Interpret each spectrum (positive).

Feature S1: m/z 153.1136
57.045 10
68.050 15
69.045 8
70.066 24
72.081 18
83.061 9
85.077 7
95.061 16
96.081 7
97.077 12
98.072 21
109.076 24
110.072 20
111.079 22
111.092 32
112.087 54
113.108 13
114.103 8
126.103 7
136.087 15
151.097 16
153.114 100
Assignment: Composition C7H13N4+; not identified further. tR 866 s.
Annotated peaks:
153.114 C7H13N4+ precursor
136.087 C7H10N3+ (NH3 lost)
126.103 C6H12N3+ (HCN lost)
114.103 C5H12N3+ (C2HN lost)
113.108 C6H13N2+ (CN2 lost)
112.087 C5H10N3+ (C2H3N lost)
111.092 C6H11N2+ (CH2N2 lost)
110.072 C5H8N3+ (C2H5N lost)
109.076 C6H9N2+ (CH4N2 lost)
98.072 C4H8N3+ (C3H5N lost)
97.077 C5H9N2+ (C2H4N2 lost)
96.081 C6H10N+ (CH3N3 lost)
95.061 C5H7N2+ (C2H6N2 lost)
85.077 C4H9N2+ (C3H4N2 lost)
83.061 C4H7N2+ (C3H6N2 lost)
72.081 C4H10N+ (C3H3N3 lost)
70.066 C4H8N+ (C3H5N3 lost)
69.045 C3H5N2+ (C4H8N2 lost)
68.050 C4H6N+ (C3H7N3 lost)
57.045 C2H5N2+ (C5H8N2 lost)

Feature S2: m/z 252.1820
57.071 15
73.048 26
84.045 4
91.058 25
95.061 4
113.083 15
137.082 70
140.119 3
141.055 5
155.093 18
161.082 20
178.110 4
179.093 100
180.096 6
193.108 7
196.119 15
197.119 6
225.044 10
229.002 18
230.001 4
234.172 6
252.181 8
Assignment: C12H22N5O+; most likely C12H21N5O as [M+H]+. No structure assigned. tR 881 s.
Annotated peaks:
252.181 C12H22N5O+ precursor
234.172 C12H20N5+ (H2O lost)
196.119 C8H14N5O+ (C4H8 lost)
193.108 C9H13N4O+ (C3H9N lost)
179.093 C8H11N4O+ (C4H11N lost)
155.093 C6H11N4O+ (C6H11N lost)
137.082 C6H9N4+
113.083 C4H9N4+
84.045 C4H6NO+
57.071 C4H9+

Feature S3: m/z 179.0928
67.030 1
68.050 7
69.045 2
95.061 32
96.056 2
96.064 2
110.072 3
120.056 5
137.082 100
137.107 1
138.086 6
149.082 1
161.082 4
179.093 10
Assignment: Composition C8H11N4O+; not identified further. tR 882 s.
Annotated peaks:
179.093 C8H11N4O+ precursor
137.082 C6H9N4+ (C2H2O lost)
120.056 C6H6N3+ (C2H5NO lost)
95.061 C5H7N2+ (C3H4N2O lost)
68.050 C4H6N+

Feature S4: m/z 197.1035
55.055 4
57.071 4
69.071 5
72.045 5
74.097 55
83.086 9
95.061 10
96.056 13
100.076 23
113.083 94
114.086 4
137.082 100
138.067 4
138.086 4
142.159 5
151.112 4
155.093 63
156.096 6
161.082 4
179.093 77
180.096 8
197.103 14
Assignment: C8H13N4O2+; most likely C8H12N4O2 as [M+H]+. No structure assigned. tR 881 s.
Annotated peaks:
197.103 C8H13N4O2+ precursor
179.093 C8H11N4O+ (H2O lost)
155.093 C6H11N4O+ (C2H2O lost)
138.067 C6H8N3O+ (C2H5NO lost)
137.082 C6H9N4+ (C2H4O2 lost)
113.083 C4H9N4+ (C4H4O2 lost)
100.076 C5H10NO+ (C3H3N3O lost)
96.056 C4H6N3+
95.061 C5H7N2+
83.086 C6H11+
72.045 C3H6NO+
69.071 C5H9+
57.071 C4H9+

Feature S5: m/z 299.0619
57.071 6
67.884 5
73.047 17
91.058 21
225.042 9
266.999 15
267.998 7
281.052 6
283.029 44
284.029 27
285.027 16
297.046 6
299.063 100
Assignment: Unknown. tR 869 s.

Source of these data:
MS platform: Q Exactive HF
Preparation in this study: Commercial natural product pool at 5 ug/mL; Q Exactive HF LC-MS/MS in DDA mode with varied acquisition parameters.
Material: commercial natural products pool
Dose: 5 ug/mL
Method: DDA, isolation window setting 4
Study: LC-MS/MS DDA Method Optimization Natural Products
Tags: Natural compounds, Parameters, DDA
